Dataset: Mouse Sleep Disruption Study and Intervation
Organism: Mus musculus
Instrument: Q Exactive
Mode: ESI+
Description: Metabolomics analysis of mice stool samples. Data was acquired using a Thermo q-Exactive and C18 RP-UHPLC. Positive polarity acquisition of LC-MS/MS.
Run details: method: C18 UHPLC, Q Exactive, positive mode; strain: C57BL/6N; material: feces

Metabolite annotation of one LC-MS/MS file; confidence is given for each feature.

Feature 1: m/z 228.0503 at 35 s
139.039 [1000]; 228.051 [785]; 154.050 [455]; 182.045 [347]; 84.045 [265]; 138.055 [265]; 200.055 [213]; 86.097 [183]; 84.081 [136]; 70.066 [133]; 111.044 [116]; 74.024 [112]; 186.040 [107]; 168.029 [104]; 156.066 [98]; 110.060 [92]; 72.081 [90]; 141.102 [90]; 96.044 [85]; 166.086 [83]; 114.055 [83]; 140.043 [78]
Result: Ion C9H10NO6+, likely [M+H]+ of C9H9NO6; structure open. Estimated probability 0.74.
Annotated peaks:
74.024 C2H4NO2+
84.045 C4H6NO+
96.044 C5H6NO+
110.060 C6H8NO+
111.044 C6H7O2+
114.055 C5H8NO2+
138.055 C7H8NO2+ (loss of C2H2O4)
139.039 C7H7O3+ (loss of C2H3NO3)
154.050 C7H8NO3+ (loss of C2H2O3)
156.066 C7H10NO3+ (loss of C2O3)
168.029 C7H6NO4+ (loss of C2H4O2)
182.045 C8H8NO4+ (loss of CH2O2)
186.040 C7H8NO5+ (loss of C2H2O)
200.055 C8H10NO5+ (loss of CO)
228.051 C9H10NO6+ (precursor)

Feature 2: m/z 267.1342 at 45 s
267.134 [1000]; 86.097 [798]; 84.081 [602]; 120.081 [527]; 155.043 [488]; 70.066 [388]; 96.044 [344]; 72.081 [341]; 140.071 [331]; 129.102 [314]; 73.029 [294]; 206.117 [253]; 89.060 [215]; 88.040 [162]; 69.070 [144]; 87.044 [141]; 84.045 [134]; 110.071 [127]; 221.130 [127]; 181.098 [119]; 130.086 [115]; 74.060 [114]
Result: Tentative composition C13H19N2O4+. Estimated probability 0.53.
Annotated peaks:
69.070 C5H9+
70.066 C4H8N+
72.081 C4H10N+
73.029 C3H5O2+
74.060 C3H8NO+
84.045 C4H6NO+
84.081 C5H10N+
86.097 C5H12N+
87.044 C4H7O2+
88.040 C3H6NO2+
89.060 C4H9O2+
96.044 C5H6NO+
140.071 C7H10NO2+
181.098 C9H13N2O2+ (loss of C4H6O2)
206.117 C12H16NO2+ (loss of CH3NO2)
221.130 C12H17N2O2+ (loss of CH2O2)
267.134 C13H19N2O4+ (precursor)

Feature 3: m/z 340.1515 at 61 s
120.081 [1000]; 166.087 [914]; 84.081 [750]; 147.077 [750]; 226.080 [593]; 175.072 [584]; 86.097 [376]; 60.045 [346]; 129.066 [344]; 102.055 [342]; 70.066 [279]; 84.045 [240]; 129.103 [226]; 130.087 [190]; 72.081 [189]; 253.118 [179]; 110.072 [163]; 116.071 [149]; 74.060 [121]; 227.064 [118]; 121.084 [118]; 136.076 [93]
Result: Level 3: related to the [M+H]+ ion of Glu-Val-Phe, CC(C)C(NC(=O)C(N)CCC(=O)O)C(=O)NC(Cc1ccccc1)C(=O)O, with -C4H6 (-54.0470 Da). Formula C15H21N3O6, [M+H]+. The scaffold is a hypothesis.
Annotated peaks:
60.045 C2H6NO+
70.066 C4H8N+
72.081 C4H10N+
74.060 C3H8NO+
84.045 C4H6NO+
84.081 C5H10N+
86.097 C5H12N+
102.055 C4H8NO2+
110.072 C5H8N3+
116.071 C5H10NO2+
129.066 C5H9N2O2+
136.076 C8H10NO+
147.077 C5H11N2O3+
166.087 C9H12NO2+
175.072 C6H11N2O4+

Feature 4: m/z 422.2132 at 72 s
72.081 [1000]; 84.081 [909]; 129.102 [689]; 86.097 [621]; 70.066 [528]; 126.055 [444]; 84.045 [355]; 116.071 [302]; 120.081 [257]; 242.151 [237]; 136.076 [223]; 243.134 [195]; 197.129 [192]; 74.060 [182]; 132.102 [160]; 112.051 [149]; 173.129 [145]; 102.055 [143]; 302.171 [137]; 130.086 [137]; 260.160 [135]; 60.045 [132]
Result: Composition C17H32N3O9+; not identified further. This ion alone may not settle the call. Estimated probability 0.91.
Annotated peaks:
60.045 C2H6NO+
70.066 C4H8N+
72.081 C4H10N+
74.060 C3H8NO+
84.045 C4H6NO+
84.081 C5H10N+
86.097 C5H12N+
102.055 C4H8NO2+
112.051 C4H6N3O+
116.071 C5H10NO2+
126.055 C6H8NO2+
132.102 C6H14NO2+
136.076 C8H10NO+
173.129 C8H17N2O2+
197.129 C10H17N2O2+
242.151 C11H20N3O3+
243.134 C11H19N2O4+
260.160 C11H22N3O4+
302.171 C13H24N3O5+

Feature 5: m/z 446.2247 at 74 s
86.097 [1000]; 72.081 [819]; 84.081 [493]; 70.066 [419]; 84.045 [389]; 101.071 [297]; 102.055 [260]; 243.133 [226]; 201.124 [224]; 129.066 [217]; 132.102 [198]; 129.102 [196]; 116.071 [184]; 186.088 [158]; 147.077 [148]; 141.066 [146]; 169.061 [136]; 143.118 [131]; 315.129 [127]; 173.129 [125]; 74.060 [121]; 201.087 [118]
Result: Ion C18H32N5O8+, likely [M+H]+ of C18H31N5O8; structure open. Estimated probability 0.91.
Annotated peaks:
70.066 C4H8N+
72.081 C4H10N+
74.060 C3H8NO+
84.045 C4H6NO+
84.081 C5H10N+
86.097 C5H12N+
101.071 C4H9N2O+
102.055 C4H8NO2+
116.071 C5H10NO2+
129.066 C5H9N2O2+
132.102 C6H14NO2+
141.066 C6H9N2O2+
143.118 C7H15N2O+
147.077 C5H11N2O3+
169.061 C7H9N2O3+
173.129 C8H17N2O2+
186.088 C7H12N3O3+
201.087 C8H13N2O4+
201.124 C9H17N2O3+
315.129 C12H19N4O6+

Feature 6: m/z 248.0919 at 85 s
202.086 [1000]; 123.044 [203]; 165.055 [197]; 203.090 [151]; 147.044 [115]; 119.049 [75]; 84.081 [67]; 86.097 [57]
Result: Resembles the [M+H]+ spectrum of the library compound (O=C(O)C(Cc1ccc(O)cc1)Nc1ccc(O)cc1, m/z 274.1074); the precursor differs by -C2H2. Formula C13H13NO4, [M+H]+. Treat the relationship as a lead only.
Annotated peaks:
119.049 C8H7O+
123.044 C7H7O2+
147.044 C9H7O2+
165.055 C9H9O3+ (loss of C4H5NO)
202.086 C12H12NO2+ (loss of CH2O2)

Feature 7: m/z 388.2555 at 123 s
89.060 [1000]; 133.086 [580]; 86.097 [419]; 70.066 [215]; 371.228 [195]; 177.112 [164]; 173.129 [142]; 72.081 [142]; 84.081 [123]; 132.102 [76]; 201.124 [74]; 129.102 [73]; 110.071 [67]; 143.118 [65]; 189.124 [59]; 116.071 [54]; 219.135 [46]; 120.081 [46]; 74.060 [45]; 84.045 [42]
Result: Composition C16H38NO9+; not identified further. Likely class: Organooxygen compounds. Estimated probability 0.99.
Annotated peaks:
89.060 C4H9O2+
133.086 C6H13O3+
177.112 C8H17O4+
371.228 C16H35O9+ (loss of NH3)

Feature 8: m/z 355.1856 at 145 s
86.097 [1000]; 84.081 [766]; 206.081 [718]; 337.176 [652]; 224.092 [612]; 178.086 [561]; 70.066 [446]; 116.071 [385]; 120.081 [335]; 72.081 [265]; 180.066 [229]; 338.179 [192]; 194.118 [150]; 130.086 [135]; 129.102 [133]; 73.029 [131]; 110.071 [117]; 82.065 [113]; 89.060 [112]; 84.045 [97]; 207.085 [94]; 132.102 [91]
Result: Ion C17H27N2O6+, likely [M+H]+ of C17H26N2O6; structure open. Estimated probability 0.94.
Annotated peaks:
70.066 C4H8N+
72.081 C4H10N+
73.029 C3H5O2+
82.065 C5H8N+
84.045 C4H6NO+
84.081 C5H10N+
86.097 C5H12N+
89.060 C4H9O2+
116.071 C5H10NO2+
132.102 C6H14NO2+
178.086 C10H12NO2+
180.066 C9H10NO3+
194.118 C11H16NO2+
206.081 C11H12NO3+
224.092 C11H14NO4+
337.176 C17H25N2O5+ (loss of H2O)

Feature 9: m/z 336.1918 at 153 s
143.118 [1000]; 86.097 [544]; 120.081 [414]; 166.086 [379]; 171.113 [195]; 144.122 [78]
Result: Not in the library, but it fragments like H-Leu-Phe-OH (CC(C)CC(N)C(=O)NC(Cc1ccccc1)C(=O)O) offset by +57.0215 = +C2H3NO. So [M+H]+ of C17H25N3O4. The formula is firmer than the structure.
Annotated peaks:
86.097 C5H12N+
143.118 C7H15N2O+
166.086 C9H12NO2+

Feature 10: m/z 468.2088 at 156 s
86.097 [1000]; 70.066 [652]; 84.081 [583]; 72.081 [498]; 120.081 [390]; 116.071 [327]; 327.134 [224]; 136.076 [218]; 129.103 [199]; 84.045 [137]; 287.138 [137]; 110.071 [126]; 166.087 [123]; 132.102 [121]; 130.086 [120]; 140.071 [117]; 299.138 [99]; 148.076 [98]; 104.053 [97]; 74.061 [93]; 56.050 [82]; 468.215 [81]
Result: Composition C23H31N3NaO6+; not identified further. This ion alone may not settle the call. Estimated probability 0.92.
Annotated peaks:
56.050 C3H6N+
70.066 C4H8N+
72.081 C4H10N+
74.061 C3H8NO+
84.045 C4H6NO+
84.081 C5H10N+
86.097 C5H12N+
110.071 C5H8N3+
116.071 C5H10NO2+
132.102 C6H14NO2+
136.076 C8H10NO+
140.071 C7H10NO2+
148.076 C9H10NO+
166.087 C9H12NO2+
468.215 C23H31N3NaO6+ (precursor)

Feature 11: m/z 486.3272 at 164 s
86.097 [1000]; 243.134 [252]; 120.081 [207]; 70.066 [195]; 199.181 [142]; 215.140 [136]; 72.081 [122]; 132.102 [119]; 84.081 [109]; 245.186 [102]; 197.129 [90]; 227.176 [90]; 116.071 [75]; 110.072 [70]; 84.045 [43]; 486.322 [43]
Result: Composition C23H44N5O6+; not identified further. Estimated probability 0.90.
Annotated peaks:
70.066 C4H8N+
72.081 C4H10N+
84.045 C4H6NO+
84.081 C5H10N+
86.097 C5H12N+
110.072 C5H8N3+
116.071 C5H10NO2+
132.102 C6H14NO2+
197.129 C10H17N2O2+
199.181 C11H23N2O+
215.140 C10H19N2O3+
227.176 C12H23N2O2+
243.134 C11H19N2O4+
245.186 C12H25N2O3+

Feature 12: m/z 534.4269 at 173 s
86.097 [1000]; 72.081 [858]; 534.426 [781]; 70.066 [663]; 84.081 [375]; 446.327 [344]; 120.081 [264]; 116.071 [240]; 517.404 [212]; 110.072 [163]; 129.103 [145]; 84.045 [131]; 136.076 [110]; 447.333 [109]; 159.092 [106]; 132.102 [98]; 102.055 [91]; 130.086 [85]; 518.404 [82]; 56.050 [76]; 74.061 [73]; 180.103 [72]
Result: Composition C31H56N3O4+; not identified further. Estimated probability 0.99.
Annotated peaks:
56.050 C3H6N+
70.066 C4H8N+
72.081 C4H10N+
74.061 C3H8NO+
84.045 C4H6NO+
84.081 C5H10N+
86.097 C5H12N+
102.055 C4H8NO2+
110.072 C5H8N3+
116.071 C5H10NO2+
132.102 C6H14NO2+
136.076 C8H10NO+
159.092 C10H11N2+
180.103 C10H14NO2+
446.327 C27H44NO4+ (loss of C4H12N2)
517.404 C31H53N2O4+ (loss of NH3)
534.426 C31H56N3O4+ (precursor)

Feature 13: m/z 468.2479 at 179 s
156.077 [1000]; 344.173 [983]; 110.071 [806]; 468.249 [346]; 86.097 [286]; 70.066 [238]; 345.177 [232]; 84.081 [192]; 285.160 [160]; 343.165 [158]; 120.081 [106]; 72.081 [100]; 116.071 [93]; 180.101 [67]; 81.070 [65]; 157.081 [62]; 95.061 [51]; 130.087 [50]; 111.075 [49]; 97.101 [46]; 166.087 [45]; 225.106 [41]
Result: Composition C24H35N3NaO5+; not identified further. This ion alone may not settle the call. Estimated probability 0.92.
Annotated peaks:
70.066 C4H8N+
72.081 C4H10N+
81.070 C6H9+
84.081 C5H10N+
86.097 C5H12N+
95.061 C5H7N2+
97.101 C7H13+
110.071 C5H8N3+
116.071 C5H10NO2+
156.077 C6H10N3O2+
166.087 C9H12NO2+
180.101 C10H14NO2+
468.249 C24H35N3NaO5+ (precursor)

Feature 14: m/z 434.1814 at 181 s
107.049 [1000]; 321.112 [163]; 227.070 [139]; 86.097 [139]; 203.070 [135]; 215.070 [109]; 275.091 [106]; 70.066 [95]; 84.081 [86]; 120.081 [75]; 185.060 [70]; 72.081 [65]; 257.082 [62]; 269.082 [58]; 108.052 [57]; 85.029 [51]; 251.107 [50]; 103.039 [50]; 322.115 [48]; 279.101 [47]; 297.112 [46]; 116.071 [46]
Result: Ion C22H28NO8+, likely [M+NH4]+ of C22H24O8; structure open. Estimated probability 0.96.
Annotated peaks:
85.029 C4H5O2+
103.039 C4H7O3+
107.049 C7H7O+
185.060 C12H9O2+
203.070 C12H11O3+
215.070 C13H11O3+
227.070 C14H11O3+
251.107 C17H15O2+
257.082 C15H13O4+
269.082 C16H13O4+
275.091 C15H15O5+
297.112 C18H17O4+
321.112 C20H17O4+

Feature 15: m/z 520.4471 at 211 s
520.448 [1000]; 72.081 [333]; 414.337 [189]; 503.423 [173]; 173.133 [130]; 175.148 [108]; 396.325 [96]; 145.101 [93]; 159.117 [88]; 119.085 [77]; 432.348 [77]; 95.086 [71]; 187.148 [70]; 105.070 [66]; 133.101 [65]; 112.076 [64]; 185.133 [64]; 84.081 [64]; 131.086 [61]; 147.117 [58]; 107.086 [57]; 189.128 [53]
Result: Ion C31H58N3O3+, likely [M+H]+ of C31H57N3O3; structure open. Likely class: Steroids and steroid derivatives. Estimated probability 0.99.
Annotated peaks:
72.081 C4H10N+
84.081 C5H10N+
95.086 C7H11+
105.070 C8H9+
107.086 C8H11+
112.076 C6H10NO+
119.085 C9H11+
131.086 C10H11+
133.101 C10H13+
145.101 C11H13+
147.117 C11H15+
159.117 C12H15+
173.133 C13H17+
175.148 C13H19+
185.133 C14H17+
187.148 C14H19+
189.128 C13H17O+
432.348 C27H46NO3+ (loss of C4H12N2)
503.423 C31H55N2O3+ (loss of NH3)
520.448 C31H58N3O3+ (precursor)
Possible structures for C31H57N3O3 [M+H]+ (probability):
CC(CCC(=O)O)C1CCC2C3C(O)CC4CC(NCCCNCCCCN)CCC4(C)C3CCC12C 0.09
CC(CCC(=O)NCCCNCCCCN)C1CCC2C3CC(O)C4CC(O)CCC4(C)C3CCC12C (in silico) 0.06
something else 0.85

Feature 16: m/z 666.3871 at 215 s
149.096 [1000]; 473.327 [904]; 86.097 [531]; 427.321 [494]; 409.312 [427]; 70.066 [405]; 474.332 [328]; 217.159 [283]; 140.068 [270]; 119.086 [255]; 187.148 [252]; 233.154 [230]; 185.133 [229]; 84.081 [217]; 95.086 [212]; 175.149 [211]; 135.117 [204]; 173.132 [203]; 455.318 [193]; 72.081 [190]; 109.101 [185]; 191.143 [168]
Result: Composition C35H56NO11+; not identified further. Estimated probability 0.96.
Annotated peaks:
95.086 C7H11+
109.101 C8H13+
119.086 C9H11+
135.117 C10H15+
149.096 C10H13O+
173.132 C13H17+
175.149 C13H19+
185.133 C14H17+
187.148 C14H19+
191.143 C13H19O+
217.159 C15H21O+
233.154 C15H21O2+
409.312 C28H41O2+
427.321 C28H43O3+
455.318 C29H43O4+
473.327 C29H45O5+

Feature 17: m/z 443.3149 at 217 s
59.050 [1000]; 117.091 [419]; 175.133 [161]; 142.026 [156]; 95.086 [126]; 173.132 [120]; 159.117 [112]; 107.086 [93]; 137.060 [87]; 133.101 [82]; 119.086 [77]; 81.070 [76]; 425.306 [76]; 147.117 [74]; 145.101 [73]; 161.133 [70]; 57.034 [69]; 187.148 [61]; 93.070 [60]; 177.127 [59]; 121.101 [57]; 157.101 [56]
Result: Composition C28H43O4+; not identified further. Estimated probability 0.92.
Annotated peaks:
57.034 C3H5O+
59.050 C3H7O+
81.070 C6H9+
93.070 C7H9+
95.086 C7H11+
107.086 C8H11+
117.091 C6H13O2+
119.086 C9H11+
121.101 C9H13+
133.101 C10H13+
137.060 C8H9O2+
142.026 C6H6O4+•
145.101 C11H13+
147.117 C11H15+
157.101 C12H13+
159.117 C12H15+
161.133 C12H17+
173.132 C13H17+
175.133 C9H19O3+
177.127 C12H17O+
187.148 C14H19+
425.306 C28H41O3+ (loss of H2O)

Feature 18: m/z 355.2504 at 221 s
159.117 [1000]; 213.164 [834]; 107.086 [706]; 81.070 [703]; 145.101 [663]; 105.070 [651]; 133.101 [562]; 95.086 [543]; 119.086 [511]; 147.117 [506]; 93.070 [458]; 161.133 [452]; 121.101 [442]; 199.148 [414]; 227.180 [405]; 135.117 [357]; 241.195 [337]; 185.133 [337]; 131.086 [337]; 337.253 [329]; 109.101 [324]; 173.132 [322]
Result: Ion C20H35O5+, likely [M+H]+ of C20H34O5; structure open. Estimated probability 0.75.
Annotated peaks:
81.070 C6H9+
93.070 C7H9+
95.086 C7H11+
105.070 C8H9+
107.086 C8H11+
109.101 C8H13+
119.086 C9H11+
121.101 C9H13+
131.086 C10H11+
133.101 C10H13+
135.117 C10H15+
145.101 C11H13+
147.117 C11H15+
159.117 C12H15+
161.133 C12H17+
173.132 C13H17+
185.133 C14H17+
227.180 C17H23+
241.195 C18H25+

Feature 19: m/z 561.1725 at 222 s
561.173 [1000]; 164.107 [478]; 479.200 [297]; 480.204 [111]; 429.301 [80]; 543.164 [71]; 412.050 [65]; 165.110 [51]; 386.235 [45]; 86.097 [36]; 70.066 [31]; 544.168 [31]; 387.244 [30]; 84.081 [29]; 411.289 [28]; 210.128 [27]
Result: Composition C27H33N2O7S2+; not identified further. Estimated probability 0.95.
Annotated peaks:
70.066 C4H8N+
84.081 C5H10N+
86.097 C5H12N+
164.107 C10H14NO+
210.128 C15H16N+
387.244 C26H31N2O+
479.200 C27H31N2O4S+ (loss of H2O3S)
543.164 C27H31N2O6S2+ (loss of H2O)
561.173 C27H33N2O7S2+ (precursor)
Possible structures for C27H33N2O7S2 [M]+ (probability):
patent blue V, CCN(CC)c1ccc(C(=C2C=CC(=[N+](CC)CC)C=C2)c2cc(O)c(S(=O)(=O)O)cc2S(=O)(=O)O)cc1 0.23
something else 0.77

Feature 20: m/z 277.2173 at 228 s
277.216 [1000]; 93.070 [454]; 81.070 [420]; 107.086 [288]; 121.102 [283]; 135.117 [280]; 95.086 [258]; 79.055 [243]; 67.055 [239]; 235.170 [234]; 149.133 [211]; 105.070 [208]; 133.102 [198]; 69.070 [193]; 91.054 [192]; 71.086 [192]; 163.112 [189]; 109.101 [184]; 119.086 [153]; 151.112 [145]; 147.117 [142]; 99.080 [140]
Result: Lipid FA 18:4 (C18H28O2, [M+H]+), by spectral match. Belongs to fatty acid.
Annotated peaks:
67.055 C5H7+
69.070 C5H9+
71.086 C5H11+
79.055 C6H7+
81.070 C6H9+
91.054 C7H7+
93.070 C7H9+
95.086 C7H11+
99.080 C6H11O+
105.070 C8H9+
107.086 C8H11+
109.101 C8H13+
119.086 C9H11+
121.102 C9H13+
133.102 C10H13+
135.117 C10H15+
147.117 C11H15+
149.133 C11H17+
151.112 C10H15O+
163.112 C11H15O+
235.170 C15H23O2+ (loss of C3H6)
277.216 C18H29O2+ (precursor)

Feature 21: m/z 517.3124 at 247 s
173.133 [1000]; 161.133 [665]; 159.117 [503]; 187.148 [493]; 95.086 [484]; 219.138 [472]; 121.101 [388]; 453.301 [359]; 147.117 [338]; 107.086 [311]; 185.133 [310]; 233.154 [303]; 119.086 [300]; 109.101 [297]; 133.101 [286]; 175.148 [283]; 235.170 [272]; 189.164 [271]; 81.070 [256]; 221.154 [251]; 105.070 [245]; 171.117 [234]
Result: Ion C30H45O7+, likely [M+H]+ of C30H44O7; structure open. Estimated probability 0.96.
Annotated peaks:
81.070 C6H9+
95.086 C7H11+
105.070 C8H9+
107.086 C8H11+
109.101 C8H13+
119.086 C9H11+
121.101 C9H13+
133.101 C10H13+
147.117 C11H15+
159.117 C12H15+
161.133 C12H17+
171.117 C13H15+
173.133 C13H17+
175.148 C13H19+
185.133 C14H17+
187.148 C14H19+
189.164 C14H21+
219.138 C14H19O2+
221.154 C14H21O2+
233.154 C15H21O2+
235.170 C15H23O2+
453.301 C29H41O4+ (loss of CH2O2 + H2O)

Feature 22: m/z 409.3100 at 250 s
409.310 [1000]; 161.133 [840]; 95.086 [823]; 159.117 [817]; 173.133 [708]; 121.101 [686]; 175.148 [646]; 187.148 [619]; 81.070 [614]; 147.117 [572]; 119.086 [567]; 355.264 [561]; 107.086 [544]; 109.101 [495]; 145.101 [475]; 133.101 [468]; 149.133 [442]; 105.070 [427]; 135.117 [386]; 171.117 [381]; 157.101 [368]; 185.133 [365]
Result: Composition C28H41O2+; not identified further. Estimated probability 0.98.
Annotated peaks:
81.070 C6H9+
95.086 C7H11+
105.070 C8H9+
107.086 C8H11+
109.101 C8H13+
119.086 C9H11+
121.101 C9H13+
133.101 C10H13+
135.117 C10H15+
145.101 C11H13+
147.117 C11H15+
149.133 C11H17+
157.101 C12H13+
159.117 C12H15+
161.133 C12H17+
171.117 C13H15+
173.133 C13H17+
175.148 C13H19+
185.133 C14H17+
187.148 C14H19+
355.264 C24H35O2+ (loss of C4H6)
409.310 C28H41O2+ (precursor)

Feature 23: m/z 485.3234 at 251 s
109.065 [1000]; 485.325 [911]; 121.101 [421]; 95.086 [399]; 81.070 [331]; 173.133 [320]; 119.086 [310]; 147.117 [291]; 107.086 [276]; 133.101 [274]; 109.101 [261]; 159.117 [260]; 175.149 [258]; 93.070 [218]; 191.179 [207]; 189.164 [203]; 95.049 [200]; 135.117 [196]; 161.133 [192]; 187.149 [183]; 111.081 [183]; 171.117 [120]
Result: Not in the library, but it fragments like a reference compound (COC(=O)C1(C)CCC2(C)CCC3(C)C(=C2C1)CC(=O)C1C2(C)CCC(=O)C(C)(C)C2CCC13C) offset by +1.9793 = +O -CH2. Likely C30H44O5, observed as [M+H]+. Treat the relationship as a lead only.
Annotated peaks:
81.070 C6H9+
93.070 C7H9+
95.049 C6H7O+
95.086 C7H11+
107.086 C8H11+
109.065 C7H9O+
109.101 C8H13+
111.081 C7H11O+
119.086 C9H11+
121.101 C9H13+
133.101 C10H13+
135.117 C10H15+
147.117 C11H15+
159.117 C12H15+
161.133 C12H17+
171.117 C13H15+
173.133 C13H17+
175.149 C13H19+
187.149 C14H19+
189.164 C14H21+
485.325 C30H45O5+ (precursor)

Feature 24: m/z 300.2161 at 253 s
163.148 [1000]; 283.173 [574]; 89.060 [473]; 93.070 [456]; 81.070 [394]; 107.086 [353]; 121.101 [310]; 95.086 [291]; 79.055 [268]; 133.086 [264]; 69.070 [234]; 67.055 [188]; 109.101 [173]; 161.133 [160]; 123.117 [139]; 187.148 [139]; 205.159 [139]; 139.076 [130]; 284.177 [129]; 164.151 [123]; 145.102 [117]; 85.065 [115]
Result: Ion C16H30NO4+, likely [M+NH4]+ of C16H26O4; structure open. Estimated probability 0.99.
Annotated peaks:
67.055 C5H7+
69.070 C5H9+
79.055 C6H7+
81.070 C6H9+
85.065 C5H9O+
93.070 C7H9+
95.086 C7H11+
107.086 C8H11+
109.101 C8H13+
121.101 C9H13+
123.117 C9H15+
139.076 C8H11O2+
145.102 C11H13+
161.133 C12H17+
163.148 C12H19+
187.148 C14H19+
205.159 C14H21O+ (loss of C2H9NO3)

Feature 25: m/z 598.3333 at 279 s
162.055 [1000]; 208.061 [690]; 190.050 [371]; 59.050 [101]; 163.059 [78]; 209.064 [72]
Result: Unassigned.
